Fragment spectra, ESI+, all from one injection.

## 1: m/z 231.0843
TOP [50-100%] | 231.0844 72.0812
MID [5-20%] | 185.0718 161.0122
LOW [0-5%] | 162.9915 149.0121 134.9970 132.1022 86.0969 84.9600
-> No confident match or formula. It comes off at 400 s.

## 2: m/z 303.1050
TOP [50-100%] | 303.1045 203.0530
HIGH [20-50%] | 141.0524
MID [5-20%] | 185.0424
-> Ion C11H20NaO8+, likely [M+Na]+ of C11H20O8; structure open. Class: Fatty Acyls. Estimated probability 0.98. It comes off at 412 s.
Fragment ions: 141.0524 = C5H10NaO3+ loss of C6H10O5; 185.0424 = C6H10NaO5+ loss of C5H10O3; 203.0530 = C6H12NaO6+ loss of C5H8O2; 303.1045 = C11H20NaO8+ (precursor)

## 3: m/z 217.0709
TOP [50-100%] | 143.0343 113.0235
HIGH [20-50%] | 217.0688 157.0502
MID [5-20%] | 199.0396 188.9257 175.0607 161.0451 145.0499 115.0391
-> The ion is C9H13O6+. Estimated probability 0.95. It comes off at 418 s.
Fragment ions: 113.0235 = C5H5O3+ loss of C4H8O3; 115.0391 = C5H7O3+ loss of C4H6O3; 143.0343 = C6H7O4+ loss of C3H6O2; 145.0499 = C6H9O4+ loss of C3H4O2; 157.0502 = C7H9O4+ loss of C2H4O2; 161.0451 = C6H9O5+ loss of C3H4O; 175.0607 = C7H11O5+ loss of C2H2O; 217.0688 = C9H13O6+ (precursor)

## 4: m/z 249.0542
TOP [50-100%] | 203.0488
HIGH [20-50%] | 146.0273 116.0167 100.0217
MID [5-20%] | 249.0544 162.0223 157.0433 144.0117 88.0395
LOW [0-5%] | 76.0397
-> Ion C8H13N2O5S+, likely [M+H]+ of C8H12N2O5S; structure open. Class: Carboxylic acids and derivatives. Estimated probability 0.99. It comes off at 425 s.
Ranked candidates for C8H12N2O5S [M+H]+: CC1(C(=O)O)NC(C(=O)NCC(=O)O)CS1 (in silico) (17%); O=C(O)CNC(=O)C1CSCC(C(=O)O)N1 (in silico) (3%); not listed (80%)
Fragment ions: 76.0397 = C2H6NO2+ loss of C6H7NO3S; 88.0395 = C3H6NO2+ loss of C5H7NO3S; 100.0217 = C4H6NS+ loss of C4H7NO5; 116.0167 = C4H6NOS+ loss of C4H7NO4; 144.0117 = C5H6NO2S+ loss of C3H7NO3; 146.0273 = C5H8NO2S+ loss of C3H5NO3; 157.0433 = C6H9N2OS+ loss of C2H4O4; 162.0223 = C5H8NO3S+ loss of C3H5NO2; 203.0488 = C7H11N2O3S+ loss of CH2O2; 249.0544 = C8H13N2O5S+ (precursor)

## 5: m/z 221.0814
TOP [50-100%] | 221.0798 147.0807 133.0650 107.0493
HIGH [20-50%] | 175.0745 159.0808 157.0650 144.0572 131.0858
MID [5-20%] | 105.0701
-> The ion is C12H13O4+. Estimated probability 0.99. It comes off at 432 s.
Fragment ions: 105.0701 = C8H9+ loss of C4H4O4; 107.0493 = C7H7O+ loss of C5H6O3; 131.0858 = C10H11+ loss of C2H2O4; 133.0650 = C9H9O+ loss of C3H4O3; 144.0572 = C10H8O+•; 147.0807 = C10H11O+ loss of C2H2O3; 157.0650 = C11H9O+ loss of CH2O2 + H2O; 159.0808 = C11H11O+ loss of CH2O3; 221.0798 = C12H13O4+ (precursor)

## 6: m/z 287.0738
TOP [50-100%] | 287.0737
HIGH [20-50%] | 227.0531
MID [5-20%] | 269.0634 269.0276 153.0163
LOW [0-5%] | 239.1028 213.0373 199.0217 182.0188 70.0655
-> Ion C10H16NaO8+, likely [M+Na]+ of C10H16O8; structure open. Estimated probability 0.96. It comes off at 434 s.
Fragment ions: 153.0163 = C5H6NaO4+ loss of C5H10O4; 199.0217 = C6H8NaO6+ loss of C4H8O2; 213.0373 = C7H10NaO6+ loss of C3H6O2; 227.0531 = C8H12NaO6+ loss of C2H4O2; 269.0634 = C10H14NaO7+ loss of H2O; 287.0737 = C10H16NaO8+ (precursor)

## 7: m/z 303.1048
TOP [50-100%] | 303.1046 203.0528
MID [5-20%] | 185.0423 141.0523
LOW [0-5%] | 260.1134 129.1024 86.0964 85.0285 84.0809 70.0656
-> Ion C11H20NaO8+, likely [M+Na]+ of C11H20O8; structure open. Estimated probability 0.97. It comes off at 435 s.
Fragment ions: 141.0523 = C5H10NaO3+ loss of C6H10O5; 185.0423 = C6H10NaO5+ loss of C5H10O3; 203.0528 = C6H12NaO6+ loss of C5H8O2; 303.1046 = C11H20NaO8+ (precursor)

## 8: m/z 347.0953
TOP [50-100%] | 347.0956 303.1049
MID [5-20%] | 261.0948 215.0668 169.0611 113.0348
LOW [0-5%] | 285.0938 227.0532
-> Ion C12H20NaO10+, likely [M+Na]+ of C12H20O10; structure open. Estimated probability 0.98. It comes off at 436 s.
Fragment ions: 261.0948 = C9H18NaO7+ loss of C3H2O3; 303.1049 = C11H20NaO8+ loss of CO2; 347.0956 = C12H20NaO10+ (precursor)

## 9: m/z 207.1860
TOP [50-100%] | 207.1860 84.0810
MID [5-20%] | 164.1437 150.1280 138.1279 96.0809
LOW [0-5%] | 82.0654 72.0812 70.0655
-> Ion C13H23N2+, likely [M+H]+ of C13H22N2; structure open. Estimated probability 0.86. It comes off at 436 s.
Fragment ions: 70.0655 = C4H8N+ loss of C9H15N; 84.0810 = C5H10N+ loss of C8H13N; 96.0809 = C6H10N+ loss of C7H13N; 138.1279 = C9H16N+ loss of C4H7N; 150.1280 = C10H16N+ loss of C3H7N; 164.1437 = C11H18N+ loss of C2H5N; 207.1860 = C13H23N2+ (precursor)

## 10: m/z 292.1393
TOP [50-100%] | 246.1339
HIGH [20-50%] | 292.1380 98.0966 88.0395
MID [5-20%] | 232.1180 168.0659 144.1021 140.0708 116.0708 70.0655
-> Ion C12H22NO7+, likely [M+H]+ of C12H21NO7; structure open. Estimated probability 0.84. It comes off at 445 s.
Fragment ions: 70.0655 = C4H8N+; 88.0395 = C3H6NO2+; 98.0966 = C6H12N+ loss of C6H10O7; 116.0708 = C5H10NO2+ loss of C7H12O5; 140.0708 = C7H10NO2+ loss of C5H12O5; 144.1021 = C7H14NO2+ loss of C5H8O5; 232.1180 = C10H18NO5+ loss of C2H4O2; 246.1339 = C11H20NO5+ loss of CH2O2; 292.1380 = C12H22NO7+ (precursor)

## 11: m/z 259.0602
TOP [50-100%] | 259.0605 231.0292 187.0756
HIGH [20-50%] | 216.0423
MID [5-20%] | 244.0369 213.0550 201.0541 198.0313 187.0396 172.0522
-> The ion is C14H11O5+. Estimated probability 0.99. It comes off at 445 s.
Fragment ions: 172.0522 = C11H8O2+•; 187.0396 = C11H7O3+ loss of C3H4O2; 187.0756 = C12H11O2+ loss of C2O3; 201.0541 = C12H9O3+ loss of C2H2O2; 213.0550 = C13H9O3+ loss of CH2O2; 216.0423 = C12H8O4+•; 231.0292 = C12H7O5+ loss of C2H4; 244.0369 = C13H8O5+•; 259.0605 = C14H11O5+ (precursor)

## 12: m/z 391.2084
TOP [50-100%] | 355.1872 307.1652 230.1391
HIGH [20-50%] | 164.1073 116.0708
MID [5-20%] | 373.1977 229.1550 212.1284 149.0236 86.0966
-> Ion C17H31N2O8+, likely [M+H]+ of C17H30N2O8; structure open. Class: Carboxylic acids and derivatives. Estimated probability 0.98. It comes off at 447 s.
Ranked candidates for C17H30N2O8 [M+H]+: CC(C)CC(NCC(=O)C(O)C(O)C(O)CO)C(=O)N1CCCC1C(=O)O (in silico) (15%); not listed (85%)
Fragment ions: 86.0966 = C5H12N+; 116.0708 = C5H10NO2+; 149.0236 = C8H5O3+; 164.1073 = C10H14NO+; 212.1284 = C11H18NO3+ loss of C6H13NO5; 229.1550 = C11H21N2O3+ loss of C6H10O5; 230.1391 = C11H20NO4+ loss of C6H11NO4; 307.1652 = C16H23N2O4+ loss of CH8O4; 355.1872 = C17H27N2O6+ loss of 2 H2O; 373.1977 = C17H29N2O7+ loss of H2O

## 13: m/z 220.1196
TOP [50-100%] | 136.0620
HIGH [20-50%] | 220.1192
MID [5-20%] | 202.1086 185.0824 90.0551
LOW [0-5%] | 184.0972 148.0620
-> C10H13N5O, seen as [M+H]+; assigned to Zeatin, CC(=CCNc1nc[nH]c2ncnc1-2)CO. Class: Imidazopyrimidines. Estimated probability 0.93. It comes off at 449 s.
Ranked candidates for C10H13N5O [M+H]+: Zeatin, CC(=CCNc1nc[nH]c2ncnc1-2)CO (93%); not listed (7%)
Fragment ions: 136.0620 = C5H6N5+ protonated adenine; 185.0824 = C10H9N4+ loss of H2O + NH3; 202.1086 = C10H12N5+ loss of H2O; 220.1192 = C10H14N5O+ (precursor)

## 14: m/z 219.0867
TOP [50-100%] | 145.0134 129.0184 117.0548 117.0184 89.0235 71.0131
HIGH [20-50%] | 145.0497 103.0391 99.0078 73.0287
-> Ion C9H15O6+, likely [M+H]+ of C9H14O6; structure open. Estimated probability 0.81. It comes off at 453 s.
Fragment ions: 71.0131 = C3H3O2+ loss of C6H12O4; 73.0287 = C3H5O2+ loss of C6H10O4; 89.0235 = C3H5O3+ loss of C6H10O3; 99.0078 = C4H3O3+ loss of C5H12O3; 103.0391 = C4H7O3+ loss of C5H8O3; 117.0184 = C4H5O4+ loss of C5H10O2; 117.0548 = C5H9O3+ loss of C4H6O3; 129.0184 = C5H5O4+ loss of C4H10O2; 145.0134 = C5H5O5+ loss of C4H10O; 145.0497 = C6H9O4+ loss of C3H6O2

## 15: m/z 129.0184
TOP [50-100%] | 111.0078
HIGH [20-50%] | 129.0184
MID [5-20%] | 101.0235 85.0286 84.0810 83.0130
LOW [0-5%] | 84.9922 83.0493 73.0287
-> The ion is C5H5O4+. Estimated probability 1.00. Co-elutes with scan 14, which gives this ion as a fragment: possibly formed in the source. It comes off at 453 s.
Fragment ions: 73.0287 = C3H5O2+ loss of C2O2; 83.0130 = C4H3O2+ loss of CH2O2; 85.0286 = C4H5O2+ loss of CO2; 101.0235 = C4H5O3+ loss of CO; 111.0078 = C5H3O3+ loss of H2O; 129.0184 = C5H5O4+ (precursor)

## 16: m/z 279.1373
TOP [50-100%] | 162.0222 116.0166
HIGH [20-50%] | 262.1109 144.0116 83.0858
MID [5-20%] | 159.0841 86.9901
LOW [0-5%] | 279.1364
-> The ion is C11H23N2O4S+. Class: Carboxylic acids and derivatives. Estimated probability 0.99. It comes off at 458 s.
Fragment ions: 83.0858 = C6H11+ loss of C5H12N2O4S; 86.9901 = C3H3OS+ loss of C8H20N2O3; 116.0166 = C4H6NOS+ loss of C7H17NO3; 144.0116 = C5H6NO2S+ loss of C6H17NO2; 159.0841 = C8H15OS+ loss of C3H8N2O3; 162.0222 = C5H8NO3S+ loss of C6H15NO; 262.1109 = C11H20NO4S+ loss of NH3; 279.1364 = C11H23N2O4S+ (precursor)

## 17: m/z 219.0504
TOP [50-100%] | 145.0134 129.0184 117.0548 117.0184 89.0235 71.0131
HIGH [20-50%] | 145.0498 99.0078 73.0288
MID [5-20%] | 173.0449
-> The ion is C8H11O7+. Estimated probability 0.93. It comes off at 458 s.
Fragment ions: 71.0131 = C3H3O2+ loss of C5H8O5; 73.0288 = C3H5O2+ loss of C5H6O5; 89.0235 = C3H5O3+ loss of C5H6O4; 99.0078 = C4H3O3+ loss of C4H8O4; 117.0184 = C4H5O4+ loss of C4H6O3; 117.0548 = C5H9O3+ loss of C3H2O4; 129.0184 = C5H5O4+ loss of C3H6O3; 145.0134 = C5H5O5+ loss of C3H6O2; 145.0498 = C6H9O4+ loss of C2H2O3; 173.0449 = C7H9O5+ loss of CH2O2

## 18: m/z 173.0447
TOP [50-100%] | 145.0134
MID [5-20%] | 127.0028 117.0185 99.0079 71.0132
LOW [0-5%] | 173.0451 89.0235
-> The ion is C7H9O5+. Estimated probability 0.99. It comes off at 459 s.
Fragment ions: 71.0132 = C3H3O2+ loss of C4H6O3; 99.0079 = C4H3O3+ loss of C3H6O2; 117.0185 = C4H5O4+ loss of C3H4O; 127.0028 = C5H3O4+ loss of C2H6O; 145.0134 = C5H5O5+ loss of C2H4; 173.0451 = C7H9O5+ (precursor)

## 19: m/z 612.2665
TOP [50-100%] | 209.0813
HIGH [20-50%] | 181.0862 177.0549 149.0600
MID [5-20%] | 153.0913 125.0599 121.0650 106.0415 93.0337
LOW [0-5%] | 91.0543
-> Ion C29H42NO13+, likely [M+NH4]+ of C29H38O13; structure open. Estimated probability 0.99. It comes off at 463 s.
Fragment ions: 91.0543 = C7H7+; 93.0337 = C6H5O+; 106.0415 = C7H6O+•; 121.0650 = C8H9O+; 125.0599 = C7H9O2+; 149.0600 = C9H9O2+; 153.0913 = C9H13O2+; 177.0549 = C10H9O3+; 181.0862 = C10H13O3+; 209.0813 = C11H13O4+

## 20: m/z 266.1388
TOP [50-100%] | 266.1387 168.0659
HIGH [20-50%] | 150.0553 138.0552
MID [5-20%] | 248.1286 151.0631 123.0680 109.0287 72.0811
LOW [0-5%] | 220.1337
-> The ion is C14H20NO4+. Class: Pyridines and derivatives. Estimated probability 1.00. It comes off at 463 s.
Fragment ions: 72.0811 = C4H10N+ loss of C10H10O4; 109.0287 = C6H5O2+ loss of C8H15NO2; 138.0552 = C7H8NO2+ loss of C7H12O2; 150.0553 = C8H8NO2+ loss of C6H12O2; 151.0631 = C8H9NO2+•; 168.0659 = C8H10NO3+ loss of C6H10O; 220.1337 = C13H18NO2+ loss of CH2O2; 248.1286 = C14H18NO3+ loss of H2O; 266.1387 = C14H20NO4+ (precursor)

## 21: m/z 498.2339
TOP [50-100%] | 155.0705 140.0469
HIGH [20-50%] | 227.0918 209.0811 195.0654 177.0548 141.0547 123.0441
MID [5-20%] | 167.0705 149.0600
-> Ion C24H36NO10+, likely [M+NH4]+ of C24H32O10; structure open. Estimated probability 0.99. It comes off at 464 s.
Fragment ions: 123.0441 = C7H7O2+; 140.0469 = C7H8O3+•; 141.0547 = C7H9O3+; 149.0600 = C9H9O2+; 155.0705 = C8H11O3+; 167.0705 = C9H11O3+; 177.0548 = C10H9O3+; 195.0654 = C10H11O4+; 209.0811 = C11H13O4+; 227.0918 = C11H15O5+

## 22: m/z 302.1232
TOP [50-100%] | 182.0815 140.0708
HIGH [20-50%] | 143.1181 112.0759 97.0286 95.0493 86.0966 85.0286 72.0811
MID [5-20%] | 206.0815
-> The ion is C13H20NO7+. Estimated probability 1.00. It comes off at 464 s.
Fragment ions: 72.0811 = C4H10N+; 85.0286 = C4H5O2+; 86.0966 = C5H12N+; 95.0493 = C6H7O+; 97.0286 = C5H5O2+; 112.0759 = C6H10NO+ loss of C7H10O6; 140.0708 = C7H10NO2+ loss of C6H10O5; 182.0815 = C9H12NO3+ loss of C4H8O4; 206.0815 = C11H12NO3+ loss of C2H8O4

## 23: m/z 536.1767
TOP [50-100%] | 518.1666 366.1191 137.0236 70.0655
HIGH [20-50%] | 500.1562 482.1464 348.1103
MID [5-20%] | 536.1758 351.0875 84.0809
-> Ion C25H30NO12+, likely [M+H]+ of C25H29NO12; structure open. Estimated probability 0.99. It comes off at 466 s.
Fragment ions: 70.0655 = C4H8N+; 84.0809 = C5H10N+; 137.0236 = C7H5O3+; 366.1191 = C17H20NO8+ loss of C8H10O4; 482.1464 = C25H24NO9+ loss of 3 H2O; 500.1562 = C25H26NO10+ loss of 2 H2O; 518.1666 = C25H28NO11+ loss of H2O; 536.1758 = C25H30NO12+ (precursor)

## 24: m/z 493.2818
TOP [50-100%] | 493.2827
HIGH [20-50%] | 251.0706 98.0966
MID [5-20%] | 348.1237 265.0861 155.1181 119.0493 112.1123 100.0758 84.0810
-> Ion C28H37N4O4+, likely [M+H]+ of C28H36N4O4; structure open. Estimated probability 0.97. It comes off at 467 s.
Ranked candidates for C28H36N4O4 [M+H]+: O=C1C2c3cc(ccc3OC2c2ccc(O)cc2)C2CC(O)=NCCCN1CCCCNCCCN2 (28%); O=C1CC2NCCCNCCCCN(CCCN1)C(=O)C=Cc1ccc(O)c(c1)Oc1ccc2cc1 (17%); O=C1CC2NCCCCNCCCN(CCCN1)C(=O)C1c3cc2ccc3OC1c1ccc(O)cc1 (5%); O=C1CC2NCCCNCCCCN(CCCN1)C(=O)C1c3c(cccc32)OC1c1ccc(O)cc1 (4%); not listed (46%)
Fragment ions: 84.0810 = C5H10N+; 98.0966 = C6H12N+; 100.0758 = C5H10NO+; 112.1123 = C7H14N+; 119.0493 = C8H7O+; 155.1181 = C8H15N2O+; 251.0706 = C16H11O3+; 265.0861 = C17H13O3+; 348.1237 = C21H18NO4+ loss of C7H19N3; 493.2827 = C28H37N4O4+ (precursor)

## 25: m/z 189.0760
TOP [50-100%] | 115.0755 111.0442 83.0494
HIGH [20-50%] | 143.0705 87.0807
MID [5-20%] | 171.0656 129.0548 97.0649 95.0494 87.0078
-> The ion is C8H13O5+. Estimated probability 1.00. It comes off at 468 s.
Fragment ions: 83.0494 = C5H7O+ loss of C3H6O4; 87.0078 = C3H3O3+ loss of C5H10O2; 87.0807 = C5H11O+ loss of C3H2O4; 95.0494 = C6H7O+ loss of C2H6O4; 97.0649 = C6H9O+ loss of C2H4O4; 111.0442 = C6H7O2+ loss of C2H6O3; 115.0755 = C6H11O2+ loss of C2H2O3; 129.0548 = C6H9O3+ loss of C2H4O2; 143.0705 = C7H11O3+ loss of CH2O2; 171.0656 = C8H11O4+ loss of H2O

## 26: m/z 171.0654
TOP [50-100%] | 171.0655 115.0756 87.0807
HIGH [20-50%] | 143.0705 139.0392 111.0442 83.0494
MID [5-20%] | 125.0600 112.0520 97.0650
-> Ion C8H11O4+, likely [M+H]+ of C8H10O4; structure open. Estimated probability 0.92. It comes off at 468 s.
Ranked candidates for C8H10O4 [M+H]+: COC1=C(C)C(=CCO)OC1=O (in silico) (7%); 3-methoxy-2,4-dimethyl-5-oxofuran-2-carbaldehyde, COC1=C(C)C(=O)OC1(C)C=O (5%); CC=C1OC(=O)C(OC)=C1OC (in silico) (5%); not listed (83%)
Fragment ions: 83.0494 = C5H7O+ loss of C3H4O3; 87.0807 = C5H11O+ loss of C3O3; 97.0650 = C6H9O+ loss of C2H2O3; 111.0442 = C6H7O2+ loss of C2H4O2; 115.0756 = C6H11O2+ loss of C2O2; 125.0600 = C7H9O2+ loss of CH2O2; 139.0392 = C7H7O3+ loss of CH4O; 143.0705 = C7H11O3+ loss of CO; 171.0655 = C8H11O4+ (precursor)

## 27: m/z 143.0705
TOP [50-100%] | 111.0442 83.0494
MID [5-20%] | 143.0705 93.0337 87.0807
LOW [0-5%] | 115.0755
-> The ion is C7H11O3+. Estimated probability 1.00. Possibly an in-source product of scan 25. It comes off at 469 s.
Fragment ions: 83.0494 = C5H7O+ loss of C2H4O2; 87.0807 = C5H11O+ loss of C2O2; 93.0337 = C6H5O+ loss of CH6O2; 111.0442 = C6H7O2+ loss of CH4O; 143.0705 = C7H11O3+ (precursor)

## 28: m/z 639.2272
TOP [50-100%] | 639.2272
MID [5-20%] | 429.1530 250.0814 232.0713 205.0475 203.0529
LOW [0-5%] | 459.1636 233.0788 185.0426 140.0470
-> Ion C28H40NaO15+, likely [M+Na]+ of C28H40O15; structure open. Estimated probability 1.00. It comes off at 469 s.
Fragment ions: 140.0470 = C7H8O3+•; 185.0426 = C6H10NaO5+; 203.0529 = C6H12NaO6+; 205.0475 = C9H10NaO4+; 232.0713 = C11H13NaO4+•; 233.0788 = C11H14NaO4+; 250.0814 = C11H15NaO5+•; 429.1530 = C21H26NaO8+; 459.1636 = C22H28NaO9+ loss of C6H12O6; 639.2272 = C28H40NaO15+ (precursor)

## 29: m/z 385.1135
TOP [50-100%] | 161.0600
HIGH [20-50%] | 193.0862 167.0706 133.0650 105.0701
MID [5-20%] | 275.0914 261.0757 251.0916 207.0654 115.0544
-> The ion is C17H21O10+. Estimated probability 0.99. It comes off at 471 s.
Fragment ions: 105.0701 = C8H9+; 115.0544 = C9H7+; 133.0650 = C9H9O+; 161.0600 = C10H9O2+; 167.0706 = C9H11O3+; 193.0862 = C11H13O3+ loss of C6H8O7; 207.0654 = C11H11O4+ loss of C6H10O6; 251.0916 = C13H15O5+ loss of C4H6O5; 261.0757 = C14H13O5+ loss of C3H8O5; 275.0914 = C15H15O5+ loss of C2H6O5

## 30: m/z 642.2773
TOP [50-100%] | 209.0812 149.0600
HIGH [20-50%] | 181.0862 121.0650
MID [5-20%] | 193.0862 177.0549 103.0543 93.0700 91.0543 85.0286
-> Ion C30H44NO14+, likely [M+NH4]+ of C30H40O14; structure open. Estimated probability 0.98. It comes off at 471 s.
Fragment ions: 85.0286 = C4H5O2+; 91.0543 = C7H7+; 93.0700 = C7H9+; 103.0543 = C8H7+; 121.0650 = C8H9O+; 149.0600 = C9H9O2+; 177.0549 = C10H9O3+; 181.0862 = C10H13O3+; 193.0862 = C11H13O3+; 209.0812 = C11H13O4+

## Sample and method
Species named by the depositors: Solanum lycopersicum
Acquired on: Q Exactive
Sample metadata: material: soil; method: Scherzo column, positive ESI, Q Exactive; extract: methanol-water (1:1)
Title: Tomato Endophyte Positive Mode
